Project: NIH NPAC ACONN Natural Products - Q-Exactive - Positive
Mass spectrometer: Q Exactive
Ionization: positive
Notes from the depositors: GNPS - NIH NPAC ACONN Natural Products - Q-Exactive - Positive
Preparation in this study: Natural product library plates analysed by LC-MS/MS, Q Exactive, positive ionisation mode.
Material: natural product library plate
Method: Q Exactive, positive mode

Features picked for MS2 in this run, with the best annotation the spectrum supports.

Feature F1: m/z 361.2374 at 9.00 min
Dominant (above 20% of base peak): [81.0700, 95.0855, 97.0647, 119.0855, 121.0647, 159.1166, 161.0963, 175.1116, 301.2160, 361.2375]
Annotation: The ion is C22H33O4+. Likely class: Prenol lipids. Confidence 1.00.
Annotated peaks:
81.0700: C6H9+
95.0855: C7H11+
97.0647: C6H9O+
119.0855: C9H11+
121.0647: C8H9O+
159.1166: C12H15+
161.0963: C11H13O+
175.1116: C12H15O+ loss of C10H18O3
301.2160: C20H29O2+ loss of C2H4O2
361.2375: C22H33O4+ (precursor)

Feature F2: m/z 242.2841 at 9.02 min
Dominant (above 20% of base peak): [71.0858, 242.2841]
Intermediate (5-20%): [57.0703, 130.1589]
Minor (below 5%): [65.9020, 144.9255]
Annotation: The ion is C16H36N+. Likely class: Organonitrogen compounds. Confidence 1.00.
Annotated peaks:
57.0703: C4H9+ loss of C12H27N
71.0858: C5H11+ loss of C11H25N
130.1589: C8H20N+ loss of C8H16
242.2841: C16H36N+ (precursor)

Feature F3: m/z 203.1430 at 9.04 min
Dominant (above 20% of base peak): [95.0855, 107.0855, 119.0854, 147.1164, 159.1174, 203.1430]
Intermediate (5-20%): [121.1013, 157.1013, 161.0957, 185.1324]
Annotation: The ion is C14H19O+. Confidence 1.00.
Annotated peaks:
95.0855: C7H11+ loss of C7H8O
107.0855: C8H11+ loss of C6H8O
119.0854: C9H11+ loss of C5H8O
121.1013: C9H13+ loss of C5H6O
147.1164: C11H15+ loss of C3H4O
157.1013: C12H13+ loss of C2H6O
159.1174: C12H15+ loss of C2H4O
161.0957: C11H13O+ loss of C3H6
185.1324: C14H17+ loss of H2O
203.1430: C14H19O+ (precursor)

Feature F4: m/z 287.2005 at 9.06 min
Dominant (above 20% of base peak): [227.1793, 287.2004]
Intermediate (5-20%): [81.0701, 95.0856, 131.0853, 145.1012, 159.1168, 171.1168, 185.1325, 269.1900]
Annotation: The ion is C19H27O2+. Confidence 1.00.
Annotated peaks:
81.0701: C6H9+
95.0856: C7H11+ loss of C12H16O2
131.0853: C10H11+ loss of C9H16O2
145.1012: C11H13+ loss of C8H14O2
159.1168: C12H15+ loss of C7H12O2
171.1168: C13H15+ loss of C6H12O2
185.1325: C14H17+ loss of C5H10O2
227.1793: C17H23+ loss of C2H4O2
269.1900: C19H25O+ loss of H2O
287.2004: C19H27O2+ (precursor)

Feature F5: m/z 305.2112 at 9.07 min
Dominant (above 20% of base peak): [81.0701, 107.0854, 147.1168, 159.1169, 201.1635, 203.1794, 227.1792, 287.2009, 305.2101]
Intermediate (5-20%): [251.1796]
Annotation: The ion is C19H29O3+. Confidence 1.00.
Annotated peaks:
81.0701: C6H9+
107.0854: C8H11+ loss of C11H18O3
147.1168: C11H15+ loss of C8H14O3
159.1169: C12H15+ loss of C7H14O3
201.1635: C15H21+ loss of C4H8O3
203.1794: C15H23+ loss of C4H6O3
227.1792: C17H23+ loss of C2H6O3
251.1796: C19H23+ loss of 3 H2O
287.2009: C19H27O2+ loss of H2O
305.2101: C19H29O3+ (precursor)
Chance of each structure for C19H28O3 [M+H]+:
CC1C=CC2=CCCCCC2C1CCC1CC(O)CC(=O)O1, p=9%
CC1CCC2C(C=CC(C)C2CCC2CC(=O)CC(=O)O2)C1 (in silico), p=8%
other, p=83%

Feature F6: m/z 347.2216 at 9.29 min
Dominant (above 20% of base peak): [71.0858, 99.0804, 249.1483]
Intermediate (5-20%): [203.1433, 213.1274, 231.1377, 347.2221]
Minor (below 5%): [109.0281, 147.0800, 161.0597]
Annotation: The ion is C21H31O4+. Confidence 1.00.
Annotated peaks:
71.0858: C5H11+
99.0804: C6H11O+
109.0281: C6H5O2+
203.1433: C14H19O+ loss of C7H12O3
213.1274: C15H17O+ loss of C6H14O3
231.1377: C15H19O2+ loss of C6H12O2
249.1483: C15H21O3+ loss of C6H10O
347.2221: C21H31O4+ (precursor)

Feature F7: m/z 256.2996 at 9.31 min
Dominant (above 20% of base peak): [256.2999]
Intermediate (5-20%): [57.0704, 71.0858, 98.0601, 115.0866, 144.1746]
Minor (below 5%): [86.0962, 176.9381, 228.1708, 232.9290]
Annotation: The ion is C17H38N+. Likely class: Organonitrogen compounds. Confidence 1.00.
Annotated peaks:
57.0704: C4H9+ loss of C13H29N
71.0858: C5H11+ loss of C12H27N
86.0962: C5H12N+ loss of C12H26
144.1746: C9H22N+ loss of C8H16
256.2999: C17H38N+ (precursor)

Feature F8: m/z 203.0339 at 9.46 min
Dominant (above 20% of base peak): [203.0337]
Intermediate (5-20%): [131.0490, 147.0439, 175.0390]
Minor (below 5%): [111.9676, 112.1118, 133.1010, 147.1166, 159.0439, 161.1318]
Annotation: The ion is C11H7O4+. Likely class: Coumarins and derivatives. Confidence 0.99.
Annotated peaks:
131.0490: C9H7O+ loss of C2O3
147.0439: C9H7O2+ loss of C2O2
159.0439: C10H7O2+ loss of CO2
175.0390: C10H7O3+ loss of CO
203.0337: C11H7O4+ (precursor)

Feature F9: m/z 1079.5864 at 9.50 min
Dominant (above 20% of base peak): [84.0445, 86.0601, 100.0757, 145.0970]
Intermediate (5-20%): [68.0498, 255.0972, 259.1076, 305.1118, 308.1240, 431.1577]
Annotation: [M+H]+, C51H82N8O17, CCC(C)CC(C)CCCCCCCCC(O)=NC1CC(O)C(O)N=C(O)C2C(O)C(C)CN2C(=O)C(C(O)CC(=N)O)N=C(O)C(C(O)C(O)c2ccc(O)cc2)N=C(O)C2CC(O)CN2C(=O)C(C(C)O)N=C1O, Pneumocandin A0 [level 2] The spectrum does not place double bonds or branches. Compound class: Organic acids and derivatives > Carboxylic acids and derivatives.
Annotated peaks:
84.0445: C4H6NO+
86.0601: C4H8NO+
100.0757: C5H10NO+
145.0970: C6H13N2O2+
255.0972: C11H15N2O5+
259.1076: C14H15N2O3+
308.1240: C14H18N3O5+
431.1577: C21H19N8O3+

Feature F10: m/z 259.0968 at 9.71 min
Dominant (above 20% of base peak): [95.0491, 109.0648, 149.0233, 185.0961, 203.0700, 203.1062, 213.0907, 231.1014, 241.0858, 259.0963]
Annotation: The ion is C15H15O4+. Confidence 1.00.
Annotated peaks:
95.0491: C6H7O+ loss of C9H8O3
109.0648: C7H9O+ loss of C8H6O3
149.0233: C8H5O3+ loss of C7H10O
185.0961: C13H13O+ loss of C2H2O3
203.0700: C12H11O3+ loss of C3H4O
203.1062: C13H15O2+ loss of C2O2
213.0907: C14H13O2+ loss of CH2O2
231.1014: C14H15O3+ loss of CO
241.0858: C15H13O3+ loss of H2O
259.0963: C15H15O4+ (precursor)

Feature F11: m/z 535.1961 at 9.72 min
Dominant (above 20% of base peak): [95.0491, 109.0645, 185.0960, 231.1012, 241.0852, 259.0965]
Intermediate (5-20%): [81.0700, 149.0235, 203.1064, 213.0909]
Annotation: The ion is C30H31O9+. Likely class: Naphthopyrans. Confidence 0.98.
Annotated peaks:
81.0700: C6H9+
95.0491: C6H7O+
109.0645: C7H9O+
149.0235: C8H5O3+
185.0960: C13H13O+
203.1064: C13H15O2+
213.0909: C14H13O2+
231.1012: C14H15O3+
241.0852: C15H13O3+
259.0965: C15H15O4+

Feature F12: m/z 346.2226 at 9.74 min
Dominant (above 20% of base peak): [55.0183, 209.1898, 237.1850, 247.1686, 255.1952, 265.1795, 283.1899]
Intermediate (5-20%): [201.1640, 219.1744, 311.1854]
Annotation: Level 3: C17H28O6 | [M+NH4]+ | 2-[(1S)-1-carboxyundecyl]-5-oxotetrahydrofuran-2-carboxylic acid or isomer | CCCCCCCCCCC(C(=O)O)C1(C(=O)O)CCC(=O)O1 Chain, branch and double-bond positions are not determined. Compound class: Organic acids and derivatives > Carboxylic acids and derivatives.
Annotated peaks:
201.1640: C15H21+ loss of C2H11NO6
209.1898: C14H25O+ loss of C3H7NO5
237.1850: C15H25O2+ loss of C2H7NO4
247.1686: C16H23O2+ loss of CH9NO4
255.1952: C15H27O3+ loss of C2H5NO3
265.1795: C16H25O3+ loss of CH7NO3
283.1899: C16H27O4+ loss of CH5NO2
311.1854: C17H27O5+ loss of H2O + NH3

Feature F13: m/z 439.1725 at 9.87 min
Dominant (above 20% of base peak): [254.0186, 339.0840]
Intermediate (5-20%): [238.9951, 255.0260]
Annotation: The ion is C23H28NaO7+. Confidence 0.90.
Annotated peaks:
254.0186: C12H7NaO5+•
255.0260: C12H8NaO5+ loss of C11H20O2
339.0840: C17H16NaO6+ loss of C6H12O

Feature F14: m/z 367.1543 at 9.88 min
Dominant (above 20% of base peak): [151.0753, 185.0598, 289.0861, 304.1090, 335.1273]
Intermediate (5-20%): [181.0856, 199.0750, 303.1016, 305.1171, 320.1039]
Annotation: Ion formula probably C22H23O5+. Confidence 0.80.
Annotated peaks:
151.0753: C9H11O2+
181.0856: C10H13O3+ loss of C12H10O2
185.0598: C12H9O2+ loss of C10H14O3
199.0750: C13H11O2+ loss of C9H12O3
289.0861: C19H13O3+ loss of C3H10O2
303.1016: C20H15O3+ loss of C2H8O2
304.1090: C20H16O3+•
305.1171: C20H17O3+ loss of C2H6O2
320.1039: C20H16O4+•
335.1273: C21H19O4+ loss of CH4O

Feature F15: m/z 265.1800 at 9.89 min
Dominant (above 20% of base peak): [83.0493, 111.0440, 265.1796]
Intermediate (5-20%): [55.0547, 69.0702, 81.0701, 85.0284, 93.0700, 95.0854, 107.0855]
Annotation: The ion is C16H25O3+. Confidence 0.99.
Annotated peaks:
55.0547: C4H7+
69.0702: C5H9+ loss of C11H16O3
81.0701: C6H9+ loss of C10H16O3
83.0493: C5H7O+ loss of C11H18O2
85.0284: C4H5O2+ loss of C12H20O
93.0700: C7H9+ loss of C9H16O3
95.0854: C7H11+ loss of C9H14O3
107.0855: C8H11+ loss of C8H14O3
111.0440: C6H7O2+ loss of C10H18O
265.1796: C16H25O3+ (precursor)

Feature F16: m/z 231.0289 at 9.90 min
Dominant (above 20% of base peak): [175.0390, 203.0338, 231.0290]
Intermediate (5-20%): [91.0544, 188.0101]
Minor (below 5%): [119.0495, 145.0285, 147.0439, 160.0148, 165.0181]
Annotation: The ion is C12H7O5+. Confidence 1.00.
Annotated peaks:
147.0439: C9H7O2+ loss of C3O3
175.0390: C10H7O3+ loss of C2O2
203.0338: C11H7O4+ loss of CO
231.0290: C12H7O5+ (precursor)

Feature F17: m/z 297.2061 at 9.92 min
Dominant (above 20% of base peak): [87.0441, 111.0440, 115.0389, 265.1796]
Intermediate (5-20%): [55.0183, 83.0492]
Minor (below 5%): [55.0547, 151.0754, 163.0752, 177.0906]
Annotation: Ion formula probably C17H29O4+. Confidence 0.89.
Annotated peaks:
55.0183: C3H3O+
55.0547: C4H7+
83.0492: C5H7O+
87.0441: C4H7O2+
111.0440: C6H7O2+ loss of C11H22O2
115.0389: C5H7O3+ loss of C12H22O
265.1796: C16H25O3+ loss of CH4O

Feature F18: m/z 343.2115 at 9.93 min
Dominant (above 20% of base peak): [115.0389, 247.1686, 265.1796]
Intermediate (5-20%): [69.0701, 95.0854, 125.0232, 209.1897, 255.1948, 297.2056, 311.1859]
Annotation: The ion is C18H31O6+. Confidence 1.00.
Annotated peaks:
69.0701: C5H9+
95.0854: C7H11+
115.0389: C5H7O3+
125.0232: C6H5O3+
209.1897: C14H25O+ loss of C4H6O5
247.1686: C16H23O2+ loss of C2H8O4
255.1948: C15H27O3+ loss of C3H4O3
265.1796: C16H25O3+ loss of C2H6O3
297.2056: C17H29O4+ loss of CH2O2
311.1859: C17H27O5+ loss of CH4O

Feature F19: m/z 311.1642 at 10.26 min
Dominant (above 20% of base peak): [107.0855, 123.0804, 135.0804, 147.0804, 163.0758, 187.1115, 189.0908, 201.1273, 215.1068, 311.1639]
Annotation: The ion is C20H23O3+. Confidence 0.99.
Annotated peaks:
107.0855: C8H11+
123.0804: C8H11O+ loss of C12H12O2
135.0804: C9H11O+ loss of C11H12O2
147.0804: C10H11O+ loss of C10H12O2
163.0758: C10H11O2+ loss of C10H12O
187.1115: C13H15O+ loss of C7H8O2
189.0908: C12H13O2+ loss of C8H10O
201.1273: C14H17O+ loss of C6H6O2
215.1068: C14H15O2+ loss of C6H8O
311.1639: C20H23O3+ (precursor)

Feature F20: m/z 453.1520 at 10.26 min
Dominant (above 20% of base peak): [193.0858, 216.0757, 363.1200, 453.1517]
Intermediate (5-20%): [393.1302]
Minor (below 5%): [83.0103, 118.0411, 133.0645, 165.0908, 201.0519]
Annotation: Ion C23H26NaO8+, likely [M+Na]+ of C23H26O8; structure open. Likely class: Benzene and substituted derivatives. Confidence 0.97.
Annotated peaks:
133.0645: C9H9O+
165.0908: C10H13O2+
193.0858: C11H13O3+
216.0757: C11H13NaO3+•
363.1200: C20H20NaO5+ loss of C3H6O3
393.1302: C21H22NaO6+ loss of C2H4O2
453.1517: C23H26NaO8+ (precursor)
Chance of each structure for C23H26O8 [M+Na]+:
C=CCc1cc(OC)c(OC(CO)C(OC(C)=O)c2ccc3c(c2)OCO3)c(OC)c1 (in silico), p=9%
C=CCc1cc(OC)c(OC(C)C(OC(C)=O)c2cc(O)c3c(c2)OCO3)c(OC)c1 (in silico), p=4%
C=CCc1cc(OC)c(OC(C)C(OC(C)=O)c2cc3c(cc2O)OCO3)c(OC)c1 (in silico), p=3%
other, p=84%

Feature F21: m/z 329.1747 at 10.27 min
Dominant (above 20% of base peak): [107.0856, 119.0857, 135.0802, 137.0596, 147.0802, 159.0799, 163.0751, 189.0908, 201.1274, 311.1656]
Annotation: The ion is C20H25O4+. Confidence 1.00.
Annotated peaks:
107.0856: C8H11+
119.0857: C9H11+
135.0802: C9H11O+ loss of C11H14O3
137.0596: C8H9O2+ loss of C12H16O2
147.0802: C10H11O+ loss of C10H14O3
159.0799: C11H11O+ loss of C9H14O3
163.0751: C10H11O2+ loss of C10H14O2
189.0908: C12H13O2+ loss of C8H12O2
201.1274: C14H17O+ loss of C6H8O3

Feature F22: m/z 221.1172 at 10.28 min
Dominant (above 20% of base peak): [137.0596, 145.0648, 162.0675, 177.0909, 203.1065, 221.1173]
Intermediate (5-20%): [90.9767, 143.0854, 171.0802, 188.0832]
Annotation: The ion is C13H17O3+. Confidence 0.99.
Annotated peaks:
137.0596: C8H9O2+ loss of C5H8O
143.0854: C11H11+ loss of C2H6O3
145.0648: C10H9O+ loss of C3H8O2
162.0675: C10H10O2+•
171.0802: C12H11O+ loss of CH6O2
177.0909: C11H13O2+ loss of C2H4O
188.0832: C12H12O2+•
203.1065: C13H15O2+ loss of H2O
221.1173: C13H17O3+ (precursor)

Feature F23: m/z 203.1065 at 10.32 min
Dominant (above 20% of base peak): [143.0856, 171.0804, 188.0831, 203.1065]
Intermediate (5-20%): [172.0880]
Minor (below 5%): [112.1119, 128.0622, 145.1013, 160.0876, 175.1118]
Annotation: The ion is C13H15O2+. Confidence 1.00.
Annotated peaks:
143.0856: C11H11+ loss of C2H4O2
145.1013: C11H13+ loss of C2H2O2
171.0804: C12H11O+ loss of CH4O
172.0880: C12H12O+•
175.1118: C12H15O+ loss of CO
188.0831: C12H12O2+•
203.1065: C13H15O2+ (precursor)

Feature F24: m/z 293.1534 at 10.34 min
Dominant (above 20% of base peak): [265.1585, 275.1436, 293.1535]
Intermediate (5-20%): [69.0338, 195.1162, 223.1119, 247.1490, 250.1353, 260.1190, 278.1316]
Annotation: The ion is C20H21O2+. Confidence 0.97.
Annotated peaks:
69.0338: C4H5O+
195.1162: C15H15+ loss of C5H6O2
223.1119: C16H15O+ loss of C4H6O
247.1490: C19H19+ loss of CH2O2
250.1353: C18H18O+•
260.1190: C19H16O+•
265.1585: C19H21O+ loss of CO
275.1436: C20H19O+ loss of H2O
293.1535: C20H21O2+ (precursor)

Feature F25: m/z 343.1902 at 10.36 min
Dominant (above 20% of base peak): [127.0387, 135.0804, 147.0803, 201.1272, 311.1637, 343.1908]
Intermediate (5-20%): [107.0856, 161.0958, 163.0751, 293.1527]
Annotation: The ion is C21H27O4+. Confidence 0.98.
Annotated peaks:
107.0856: C8H11+
127.0387: C6H7O3+
135.0804: C9H11O+
147.0803: C10H11O+ loss of C11H16O3
161.0958: C11H13O+ loss of C10H14O3
163.0751: C10H11O2+ loss of C11H16O2
201.1272: C14H17O+ loss of C7H10O3
293.1527: C20H21O2+ loss of CH6O2
311.1637: C20H23O3+ loss of CH4O
343.1908: C21H27O4+ (precursor)

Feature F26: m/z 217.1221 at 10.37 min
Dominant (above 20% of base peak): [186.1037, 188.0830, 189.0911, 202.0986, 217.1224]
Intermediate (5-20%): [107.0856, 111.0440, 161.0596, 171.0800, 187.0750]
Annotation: The ion is C14H17O2+. Confidence 1.00.
Annotated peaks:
107.0856: C8H11+ loss of C6H6O2
111.0440: C6H7O2+ loss of C8H10
161.0596: C10H9O2+ loss of C4H8
171.0800: C12H11O+ loss of C2H6O
186.1037: C13H14O+•
187.0750: C12H11O2+ loss of C2H6
188.0830: C12H12O2+•
189.0911: C12H13O2+ loss of C2H4
202.0986: C13H14O2+•
217.1224: C14H17O2+ (precursor)

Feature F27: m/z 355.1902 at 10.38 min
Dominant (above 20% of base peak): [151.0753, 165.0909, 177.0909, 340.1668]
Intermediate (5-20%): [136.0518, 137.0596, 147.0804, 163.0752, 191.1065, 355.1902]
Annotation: The ion is C22H27O4+. Confidence 0.99.
Annotated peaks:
137.0596: C8H9O2+
147.0804: C10H11O+
151.0753: C9H11O2+
163.0752: C10H11O2+ loss of C12H16O2
165.0909: C10H13O2+ loss of C12H14O2
177.0909: C11H13O2+ loss of C11H14O2
191.1065: C12H15O2+ loss of C10H12O2
340.1668: C21H24O4+•
355.1902: C22H27O4+ (precursor)

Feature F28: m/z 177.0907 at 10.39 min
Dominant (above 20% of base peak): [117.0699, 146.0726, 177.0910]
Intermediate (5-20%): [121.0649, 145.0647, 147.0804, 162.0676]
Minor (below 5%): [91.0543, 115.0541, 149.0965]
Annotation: The ion is C11H13O2+. Confidence 1.00. Co-elutes with F27, which gives this ion as a fragment: possibly formed in the source.
Annotated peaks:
91.0543: C7H7+ loss of C4H6O2
115.0541: C9H7+ loss of C2H6O2
117.0699: C9H9+ loss of C2H4O2
121.0649: C8H9O+ loss of C3H4O
145.0647: C10H9O+ loss of CH4O
146.0726: C10H10O+•
147.0804: C10H11O+ loss of CH2O
149.0965: C10H13O+ loss of CO
162.0676: C10H10O2+•
177.0910: C11H13O2+ (precursor)

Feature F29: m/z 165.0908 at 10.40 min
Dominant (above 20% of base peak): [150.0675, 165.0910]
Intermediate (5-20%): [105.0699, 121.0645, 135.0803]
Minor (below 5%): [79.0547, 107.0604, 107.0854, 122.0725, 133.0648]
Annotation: The ion is C10H13O2+. Confidence 1.00.
Annotated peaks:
79.0547: C6H7+ loss of C4H6O2
105.0699: C8H9+ loss of C2H4O2
107.0854: C8H11+ loss of C2H2O2
121.0645: C8H9O+ loss of C2H4O
122.0725: C8H10O+•
133.0648: C9H9O+ loss of CH4O
135.0803: C9H11O+ loss of CH2O
150.0675: C9H10O2+•
165.0910: C10H13O2+ (precursor)

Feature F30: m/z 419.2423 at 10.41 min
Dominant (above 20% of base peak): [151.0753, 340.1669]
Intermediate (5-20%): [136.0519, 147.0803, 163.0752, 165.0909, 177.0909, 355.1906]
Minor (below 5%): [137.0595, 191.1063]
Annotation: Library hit: 4-[(2R,3R)-3-[(3,4-dimethoxyphenyl)methyl]-4-methoxy-2-(methoxymethyl)butyl]-1,2-dimethoxybenzene; C24H34O6; [M+H]+; COCC(Cc1ccc(OC)c(OC)c1)C(COC)Cc1ccc(OC)c(OC)c1. Isomers are not excluded. Class: Lignans, neolignans and related compounds / Dibenzylbutane lignans.
Annotated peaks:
137.0595: C8H9O2+
147.0803: C10H11O+
151.0753: C9H11O2+
163.0752: C10H11O2+
165.0909: C10H13O2+
177.0909: C11H13O2+
191.1063: C12H15O2+
340.1669: C21H24O4+•
355.1906: C22H27O4+ loss of C2H8O2

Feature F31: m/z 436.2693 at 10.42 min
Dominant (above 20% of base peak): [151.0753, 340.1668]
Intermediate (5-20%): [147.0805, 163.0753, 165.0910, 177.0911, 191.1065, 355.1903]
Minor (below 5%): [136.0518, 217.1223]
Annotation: [M+NH4]+ of 4-[(2R,3R)-3-[(3,4-dimethoxyphenyl)methyl]-4-methoxy-2-(methoxymethyl)butyl]-1,2-dimethoxybenzene (C24H34O6); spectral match. COCC(Cc1ccc(OC)c(OC)c1)C(COC)Cc1ccc(OC)c(OC)c1 A positional isomer or stereoisomer could give the same spectrum. Class: Dibenzylbutane lignans.
Annotated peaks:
147.0805: C10H11O+
151.0753: C9H11O2+
163.0753: C10H11O2+
165.0910: C10H13O2+
177.0911: C11H13O2+
191.1065: C12H15O2+
217.1223: C14H17O2+
340.1668: C21H24O4+•
355.1903: C22H27O4+ loss of C2H11NO2

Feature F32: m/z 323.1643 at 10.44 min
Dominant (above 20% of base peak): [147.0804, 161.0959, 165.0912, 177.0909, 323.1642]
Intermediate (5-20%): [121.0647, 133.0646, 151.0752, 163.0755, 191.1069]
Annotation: Ion formula probably C21H23O3+. Confidence 0.76.
Annotated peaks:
121.0647: C8H9O+
133.0646: C9H9O+ loss of C12H14O2
147.0804: C10H11O+ loss of C11H12O2
151.0752: C9H11O2+ loss of C12H12O
161.0959: C11H13O+ loss of C10H10O2
163.0755: C10H11O2+ loss of C11H12O
165.0912: C10H13O2+ loss of C11H10O
177.0909: C11H13O2+ loss of C10H10O
191.1069: C12H15O2+ loss of C9H8O
323.1642: C21H23O3+ (precursor)

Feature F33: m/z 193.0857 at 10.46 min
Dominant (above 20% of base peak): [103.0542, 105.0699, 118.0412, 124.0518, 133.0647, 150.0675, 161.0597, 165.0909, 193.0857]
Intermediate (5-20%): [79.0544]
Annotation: The ion is C11H13O3+. Confidence 1.00.
Annotated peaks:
79.0544: C6H7+ loss of C5H6O3
103.0542: C8H7+ loss of C3H6O3
105.0699: C8H9+ loss of C3H4O3
118.0412: C8H6O+•
124.0518: C7H8O2+•
133.0647: C9H9O+ loss of C2H4O2
150.0675: C9H10O2+•
161.0597: C10H9O2+ loss of CH4O
165.0909: C10H13O2+ loss of CO
193.0857: C11H13O3+ (precursor)

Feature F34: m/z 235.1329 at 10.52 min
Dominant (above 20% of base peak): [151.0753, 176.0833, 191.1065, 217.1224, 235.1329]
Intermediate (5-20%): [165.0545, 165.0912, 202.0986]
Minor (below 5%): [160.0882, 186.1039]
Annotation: The ion is C14H19O3+. Confidence 1.00.
Annotated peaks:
151.0753: C9H11O2+ loss of C5H8O
165.0545: C9H9O3+ loss of C5H10
165.0912: C10H13O2+ loss of C4H6O
176.0833: C11H12O2+•
191.1065: C12H15O2+ loss of C2H4O
202.0986: C13H14O2+•
217.1224: C14H17O2+ loss of H2O
235.1329: C14H19O3+ (precursor)

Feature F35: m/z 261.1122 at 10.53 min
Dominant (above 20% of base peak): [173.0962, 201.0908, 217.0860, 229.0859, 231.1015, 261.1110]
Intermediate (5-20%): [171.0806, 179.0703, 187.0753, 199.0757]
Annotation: The ion is C15H17O4+. Confidence 1.00.
Annotated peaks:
171.0806: C12H11O+ loss of C3H6O3
173.0962: C12H13O+ loss of C3H4O3
179.0703: C10H11O3+ loss of C5H6O
187.0753: C12H11O2+ loss of C3H6O2
199.0757: C13H11O2+ loss of C2H6O2
201.0908: C13H13O2+ loss of C2H4O2
217.0860: C13H13O3+ loss of C2H4O
229.0859: C14H13O3+ loss of CH4O
231.1015: C14H15O3+ loss of CH2O
261.1110: C15H17O4+ (precursor)

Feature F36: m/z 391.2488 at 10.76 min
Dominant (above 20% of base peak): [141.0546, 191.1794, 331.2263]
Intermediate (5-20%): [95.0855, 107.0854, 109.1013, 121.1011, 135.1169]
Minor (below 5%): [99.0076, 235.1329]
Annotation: Ion C23H35O5+, likely [M+H]+ of C23H34O5; structure open. Confidence 0.97.
Annotated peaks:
95.0855: C7H11+
99.0076: C4H3O3+
107.0854: C8H11+
109.1013: C8H13+
121.1011: C9H13+
135.1169: C10H15+
141.0546: C7H9O3+
191.1794: C14H23+
235.1329: C14H19O3+ loss of C9H16O2
331.2263: C21H31O3+ loss of C2H4O2
Chance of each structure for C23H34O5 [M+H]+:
CC(=O)OC1CCC2(C)C3CC4=C(OC(C)CC4=O)OC3(C)CCC2C1(C)C (in silico), p=21%
other, p=79%

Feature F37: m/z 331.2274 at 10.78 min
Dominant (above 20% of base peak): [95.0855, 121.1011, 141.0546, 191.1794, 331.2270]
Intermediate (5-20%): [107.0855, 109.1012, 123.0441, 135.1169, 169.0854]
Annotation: The ion is C21H31O3+. Confidence 0.99. Possibly an in-source product of F36.
Annotated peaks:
95.0855: C7H11+
107.0855: C8H11+
109.1012: C8H13+
121.1011: C9H13+
123.0441: C7H7O2+
135.1169: C10H15+ loss of C11H16O3
141.0546: C7H9O3+ loss of C14H22
169.0854: C9H13O3+ loss of C12H18
191.1794: C14H23+ loss of C7H8O3
331.2270: C21H31O3+ (precursor)

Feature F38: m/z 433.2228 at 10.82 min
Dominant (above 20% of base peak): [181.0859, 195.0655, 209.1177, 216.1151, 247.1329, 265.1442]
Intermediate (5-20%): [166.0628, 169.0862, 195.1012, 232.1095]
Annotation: Putatively 3,4-dimethyl-2,5-bis(3,4,5-trimethoxyphenyl)oxolane (C24H32O7, [M+H]+): c1(OC)c(OC)cc(C2OC(c3cc(OC)c(OC)c(OC)c3)C(C)C2C)cc1OC Stereochemistry is not determined. Compound class: Lignans, neolignans and related compounds / Furanoid lignans.
Annotated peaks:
166.0628: C9H10O3+•
169.0862: C9H13O3+
181.0859: C10H13O3+
195.0655: C10H11O4+
195.1012: C11H15O3+
209.1177: C12H17O3+
216.1151: C14H16O2+•
247.1329: C15H19O3+ loss of C9H14O4
265.1442: C15H21O4+ loss of C9H12O3
